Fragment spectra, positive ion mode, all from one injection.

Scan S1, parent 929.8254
95.0851[13] <C7H11+>
213.7581[9]
242.8142[8]
305.2482[23] <C20H33O2+>
306.2070[8] <C18H28NO3+>
306.2505[16]
333.2781[100] <C22H37O2+>
334.2817[86]
335.2810[19]
390.3110[15] <C25H42O3+•>
411.2034[8]
579.5314[12]
606.5396[9]
625.5138[20] <C36H69N2O6+>
647.4974[16] <C38H67N2O6+>
649.5352[13]
656.5555[12]
673.4985[11]
737.8134[9]
778.3124[11]
910.6658[44]
911.6622[24]
-> Ion formula C58H109N2O6+; adduct and structure open. This ion alone may not settle the call. RT 27.9 min.

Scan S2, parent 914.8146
95.0852[46] <C7H11+>
97.1010[20] <C7H13+>
107.0856[16] <C8H11+>
109.1011[39] <C8H13+>
111.1169[16] <C8H15+>
121.1013[35] <C9H13+>
123.1164[27] <C9H15+>
135.1171[30] <C10H15+>
263.2377[17] <C18H31O+>
265.2525[21] <C18H33O+>
289.2523[18] <C20H33O+>
599.5028[23] <C39H67O4+>
601.5195[49] <C39H69O4+>
602.5247[29] <C39H70O4+•>
615.5352[74] <C40H71O4+>
616.5352[42]
617.5501[100] <C40H73O4+>
618.5538[53]
627.5317[19] <C41H71O4+>
628.5372[22]
880.7859[19] <C58H104O5+•>
898.7946[50] <C58H106O6+•>
-> Level 3: TG 55:4 | C58H104O6 | [M+NH4]+. Only the total of carbons and double bonds is known. RT 27.9 min.

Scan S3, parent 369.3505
95.0853[5] <C7H11+>
109.1011[7] <C8H13+>
121.1012[3] <C9H13+>
123.1169[4] <C9H15+>
135.1170[10] <C10H15+>
147.1170[14] <C11H15+>
149.1326[6] <C11H17+>
161.1326[14] <C12H17+>
163.1483[3] <C12H19+>
175.1482[7] <C13H19+>
189.1640[5] <C14H21+>
201.1641[3] <C15H21+>
203.1797[5] <C15H23+>
215.1797[5] <C16H23+>
229.1952[3] <C17H25+>
233.2267[5] <C17H29+>
243.2108[7] <C18H27+>
257.2264[5] <C19H29+>
259.2423[5] <C19H31+>
273.2578[4] <C20H33+ (C7H12 lost)>
287.2735[4] <C21H35+ (C6H10 lost)>
369.3519[100] <C27H45+ precursor>
-> Ion formula C27H45+; adduct and structure open. RT 27.9 min.

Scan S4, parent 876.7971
95.0738[4]
95.0853[11] <C7H11+>
109.1014[7] <C8H13+>
135.1174[5] <C10H15+>
208.9989[4]
252.9905[5]
265.2520[17] <C18H33O+>
294.7704[4]
323.1782[5]
485.3502[4]
577.5184[100] <C37H69O4+>
603.5344[49] <C39H71O4+>
869.0938[4]
869.6414[4]
-> Lipid: TG 52:2 (C55H102O6, [M+NH4]+). Sum composition; the individual chains are not resolved. RT 27.9 min.

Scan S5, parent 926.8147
91.0540[22] <C7H7+>
95.0851[26] <C7H11+>
105.0700[16] <C8H9+>
107.0854[9] <C8H11+>
109.1012[15] <C8H13+>
119.0855[23] <C9H11+>
121.1008[16] <C9H13+>
131.0856[12] <C10H11+>
133.1013[24] <C10H13+>
135.1171[12] <C10H15+>
145.1016[9] <C11H13+>
147.1165[12] <C11H15+>
171.1173[10] <C13H15+>
203.1796[46] <C15H23+>
265.2529[13] <C18H33O+>
269.2258[20] <C20H29+>
287.2364[19] <C20H31O+>
339.2899[36] <C21H39O3+>
341.3060[28] <C21H41O3+>
605.5508[100] <C39H73O4+>
625.5184[22] <C41H69O4+>
627.5347[19] <C41H71O4+>
-> Lipid: TG 56:5 (C59H104O6, [M+NH4]+). Only the total of carbons and double bonds is known. RT 27.9 min.

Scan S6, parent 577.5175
93.0697[9] <C7H9+>
95.0853[75] <C7H11+>
96.0886[4]
97.1009[32] <C7H13+>
107.0855[10] <C8H11+>
109.1011[54] <C8H13+>
111.1167[14] <C8H15+>
121.1012[30] <C9H13+>
123.1169[26] <C9H15+>
125.1324[4] <C9H17+>
135.1170[34] <C10H15+>
137.1326[12] <C10H17+>
149.1326[16] <C11H17+>
151.1482[8] <C11H19+>
163.1483[6] <C12H19+>
165.1639[8] <C12H21+>
221.2267[4] <C16H29+>
239.2372[18] <C16H31O+>
247.2422[15] <C18H31+>
265.2527[26] <C18H33O+>
266.2562[4]
577.5192[100] <C37H69O4+ precursor>
-> Ion formula C37H69O4+; adduct and structure open. Likely class: Glycerolipids. RT 28.0 min.

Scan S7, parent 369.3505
95.0853[8] <C7H11+>
109.1011[11] <C8H13+>
121.1011[5] <C9H13+>
123.1169[6] <C9H15+>
133.1013[4] <C10H13+>
135.1170[16] <C10H15+>
147.1170[21] <C11H15+>
149.1326[9] <C11H17+>
161.1326[21] <C12H17+>
163.1483[5] <C12H19+>
175.1482[10] <C13H19+>
189.1640[7] <C14H21+>
203.1797[6] <C15H23+>
215.1796[8] <C16H23+>
229.1952[5] <C17H25+>
233.2266[6] <C17H29+>
243.2108[8] <C18H27+>
257.2266[6] <C19H29+>
259.2422[7] <C19H31+>
273.2577[5] <C20H33+ (C7H12 lost)>
287.2735[5] <C21H35+ (C6H10 lost)>
369.3519[100] <C27H45+ precursor>
-> Ion formula C27H45+; adduct and structure open. RT 28.0 min.

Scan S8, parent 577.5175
93.0696[8] <C7H9+>
95.0853[66] <C7H11+>
97.1009[28] <C7H13+>
107.0855[8] <C8H11+>
109.1011[48] <C8H13+>
111.1167[13] <C8H15+>
121.1012[28] <C9H13+>
123.1168[24] <C9H15+>
125.1324[3] <C9H17+>
135.1169[29] <C10H15+>
137.1326[10] <C10H17+>
139.1117[3] <C9H15O+>
149.1325[13] <C11H17+>
151.1481[7] <C11H19+>
153.1274[3] <C10H17O+>
163.1481[5] <C12H19+>
165.1638[7] <C12H21+>
221.2265[4] <C16H29+>
239.2371[15] <C16H31O+>
247.2423[13] <C18H31+>
265.2527[23] <C18H33O+>
577.5187[100] <C37H69O4+ precursor>
-> Ion formula C37H69O4+; adduct and structure open. Likely class: Glycerolipids. RT 28.1 min.

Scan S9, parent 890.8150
98.9369[6]
102.0331[6] <C7H4N+>
108.8695[5]
121.1006[7] <C9H13+>
200.0868[6]
229.1756[6]
239.1789[7] <C18H23+>
262.8760[6]
265.2528[15] <C18H33O+>
433.5241[6]
449.8740[6]
495.8962[6]
547.3290[7]
591.5345[100] <C38H71O4+>
603.5358[40] <C39H71O4+>
608.8125[6]
635.5139[7]
739.3976[7]
846.3590[6]
869.9929[7]
-> [M+NH4]+ of TG 53:2, C56H104O6 (rule-based lipid annotation). Only the total of carbons and double bonds is known. RT 28.1 min.

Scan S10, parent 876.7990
95.0851[23] <C7H11+>
97.1007[7] <C7H13+>
109.1009[15] <C8H13+>
111.1166[4] <C8H15+>
121.1008[9] <C9H13+>
123.1169[10] <C9H15+>
135.1167[7] <C10H15+>
137.1322[5] <C10H17+>
149.1319[3]
151.1476[3]
239.2352[8]
247.2411[5] <C18H31+>
263.2371[5] <C18H31O+>
265.2527[15] <C18H33O+>
313.2730[5] <C19H37O3+>
339.2881[5] <C21H39O3+>
575.5026[42] <C37H67O4+>
577.5180[100] <C37H69O4+>
579.5338[55] <C37H71O4+>
603.5338[96] <C39H71O4+>
-> [M+NH4]+ of TG 52:2, C55H102O6 (rule-based lipid annotation). Sum composition; the individual chains are not resolved. RT 28.2 min.

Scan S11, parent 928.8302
93.0696[26] <C7H9+>
95.0852[88] <C7H11+>
97.1009[35] <C7H13+>
107.0854[28] <C8H11+>
109.1011[61] <C8H13+>
121.1011[52] <C9H13+>
123.1167[37] <C9H15+>
135.1169[42] <C10H15+>
149.1323[26] <C11H17+>
265.2523[35] <C18H33O+>
289.2527[30] <C20H33O+>
339.2894[25] <C21H39O3+>
599.5033[59] <C39H67O4+>
600.5067[45]
605.5504[80] <C39H73O4+>
606.5536[77]
627.5345[65] <C41H71O4+>
628.5385[68]
629.5499[94] <C41H73O4+>
630.5540[100]
631.5654[86] <C41H75O4+>
632.5698[98]
-> triacylglycerol; TG 56:4; C59H106O6; [M+NH4]+. RT 28.2 min.

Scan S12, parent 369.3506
95.0854[9] <C7H11+>
109.1013[11] <C8H13+>
121.1014[5] <C9H13+>
123.1171[6] <C9H15+>
133.1015[5] <C10H13+>
135.1172[17] <C10H15+>
147.1173[23] <C11H15+>
149.1328[11] <C11H17+>
161.1329[23] <C12H17+>
163.1485[6] <C12H19+>
175.1486[11] <C13H19+>
189.1643[8] <C14H21+>
203.1800[7] <C15H23+>
215.1801[10] <C16H23+>
229.1956[5] <C17H25+>
233.2269[6] <C17H29+>
243.2112[9] <C18H27+>
257.2271[7] <C19H29+>
259.2427[9] <C19H31+>
273.2583[5] <C20H33+ (C7H12 lost)>
287.2741[6] <C21H35+ (C6H10 lost)>
369.3524[100] <C27H45+ precursor>
-> Ion formula C27H45+; adduct and structure open. RT 28.2 min.

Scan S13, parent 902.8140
93.0696[5] <C7H9+>
95.0852[21] <C7H11+>
97.1009[10] <C7H13+>
107.0853[5] <C8H11+>
109.1011[14] <C8H13+>
111.1167[5] <C8H15+>
121.1011[14] <C9H13+>
123.1168[8] <C9H15+>
135.1169[12] <C10H15+>
137.1325[4] <C10H17+>
149.1324[7] <C11H17+>
247.2422[7] <C18H31+>
263.2371[7] <C18H31O+>
265.2526[17] <C18H33O+>
339.2894[10] <C21H39O3+>
341.3049[7] <C21H41O3+>
601.5193[45] <C39H69O4+>
603.5344[100] <C39H71O4+>
604.5374[7]
605.5503[40] <C39H73O4+>
607.5660[8] <C39H75O4+>
629.5521[6] <C41H73O4+>
-> [M+NH4]+ of TG 54:3, C57H104O6 (rule-based lipid annotation). RT 28.3 min.

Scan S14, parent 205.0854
91.0538[16] <C7H7+>
93.0695[100] <C7H9+>
95.0851[32]
107.0854[92] <C8H11+ (C4H2O3 lost)>
109.1010[23]
121.1012[73] <C9H13+ (C3O3 lost)>
123.1170[19]
135.1169[53]
136.1555[8]
149.1327[70]
163.1463[10]
183.9958[8]
-> Ion formula C12H13O3+; adduct and structure open. RT 28.3 min.

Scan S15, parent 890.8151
93.0699[3]
95.0851[16] <C7H11+>
97.1009[7] <C7H13+>
109.1012[13] <C8H13+>
121.1012[7] <C9H13+>
123.1166[8] <C9H15+>
135.1168[7] <C10H15+>
149.1323[5] <C11H17+>
247.2431[6]
253.2527[6] <C17H33O+>
263.2365[3]
265.2524[15] <C18H33O+>
327.2899[3]
339.2892[3]
577.5209[11] <C37H69O4+>
589.5187[21] <C38H69O4+>
591.5353[100] <C38H71O4+>
593.5497[22] <C38H73O4+>
603.5342[60] <C39H71O4+>
605.5483[4] <C39H73O4+>
617.5499[16] <C40H73O4+>
-> triacylglycerol; TG 53:2; C56H104O6; [M+NH4]+. Sum composition; the individual chains are not resolved. RT 28.3 min.

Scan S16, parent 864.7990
95.0852[18] <C7H11+>
97.1010[9] <C7H13+>
109.1010[15] <C8H13+>
111.1167[5] <C8H15+>
121.1009[6] <C9H13+>
123.1168[9] <C9H15+>
135.1168[6] <C10H15+>
137.1325[5] <C10H17+>
151.1481[4]
239.2369[9] <C16H31O+>
247.2419[5] <C18H31+>
253.2528[6] <C17H33O+>
265.2523[12] <C18H33O+>
551.5041[7] <C35H67O4+>
563.5022[26] <C36H67O4+>
565.5184[100] <C36H69O4+>
577.5185[73] <C37H69O4+>
579.5330[9] <C37H71O4+>
591.5348[87] <C38H71O4+>
605.5507[17] <C39H73O4+>
-> Lipid: TG 51:1 (C54H102O6, [M+NH4]+). Only the total of carbons and double bonds is known. RT 28.3 min.

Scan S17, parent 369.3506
95.0853[5] <C7H11+>
109.1011[6] <C8H13+>
121.1011[3] <C9H13+>
123.1169[4] <C9H15+>
135.1169[11] <C10H15+>
147.1169[15] <C11H15+>
149.1325[6] <C11H17+>
161.1325[15] <C12H17+>
163.1481[3] <C12H19+>
175.1481[7] <C13H19+>
189.1639[5] <C14H21+>
203.1796[5] <C15H23+>
215.1795[5] <C16H23+>
229.1951[3] <C17H25+>
233.2264[4] <C17H29+>
243.2107[6] <C18H27+>
247.2421[3] <C18H31+>
257.2264[5] <C19H29+>
259.2422[6] <C19H31+>
273.2578[3] <C20H33+ (C7H12 lost)>
287.2734[5] <C21H35+ (C6H10 lost)>
369.3517[100] <C27H45+ precursor>
-> Ion formula C27H45+; adduct and structure open. Likely class: Steroids and steroid derivatives. RT 28.4 min.

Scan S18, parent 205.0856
93.0696[100] <C7H9+>
95.0854[24]
107.0854[98] <C8H11+ (C4H2O3 lost)>
109.1012[40]
119.1052[7]
121.1010[85] <C9H13+ (C3O3 lost)>
123.1167[22]
135.1170[75]
148.1186[6]
149.1325[98]
163.1480[13]
205.0861[18] <C12H13O3+ precursor>
-> Ion formula C12H13O3+; adduct and structure open. RT 28.4 min.

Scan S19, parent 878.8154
95.0853[18] <C7H11+>
97.1009[9] <C7H13+>
109.1011[12] <C8H13+>
111.1167[5] <C8H15+>
121.1010[5] <C9H13+>
123.1168[8] <C9H15+>
135.1168[6] <C10H15+>
137.1326[4] <C10H17+>
239.2371[10] <C16H31O+>
247.2423[4] <C18H31+>
265.2526[15] <C18H33O+>
267.2682[6] <C18H35O+>
341.3038[3]
551.5041[4] <C35H67O4+>
577.5189[87] <C37H69O4+>
579.5344[87] <C37H71O4+>
605.5505[100] <C39H73O4+>
-> Level 3: TG 52:1 | C55H104O6 | [M+NH4]+. RT 28.5 min.

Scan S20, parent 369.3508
95.0852[8] <C7H11+>
109.1011[10] <C8H13+>
121.1010[5] <C9H13+>
123.1168[6] <C9H15+>
133.1012[4] <C10H13+>
135.1169[16] <C10H15+>
147.1169[20] <C11H15+>
149.1325[9] <C11H17+>
161.1325[20] <C12H17+>
163.1481[5] <C12H19+>
175.1481[10] <C13H19+>
189.1639[6] <C14H21+>
203.1796[6] <C15H23+>
215.1796[8] <C16H23+>
229.1951[4] <C17H25+>
233.2263[5] <C17H29+>
243.2106[8] <C18H27+>
257.2263[6] <C19H29+>
259.2422[8] <C19H31+>
273.2576[5] <C20H33+ (C7H12 lost)>
287.2733[5] <C21H35+ (C6H10 lost)>
369.3517[100] <C27H45+ precursor>
-> Ion formula C27H45+; adduct and structure open. Likely class: Steroids and steroid derivatives. RT 28.5 min.

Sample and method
Organism or sample type: Homo sapiens
Study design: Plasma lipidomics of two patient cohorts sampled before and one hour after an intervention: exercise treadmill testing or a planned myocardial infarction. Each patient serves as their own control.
Extract: modified Folch chloroform/methanol
Method: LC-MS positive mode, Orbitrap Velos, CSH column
Material: plasma
Project: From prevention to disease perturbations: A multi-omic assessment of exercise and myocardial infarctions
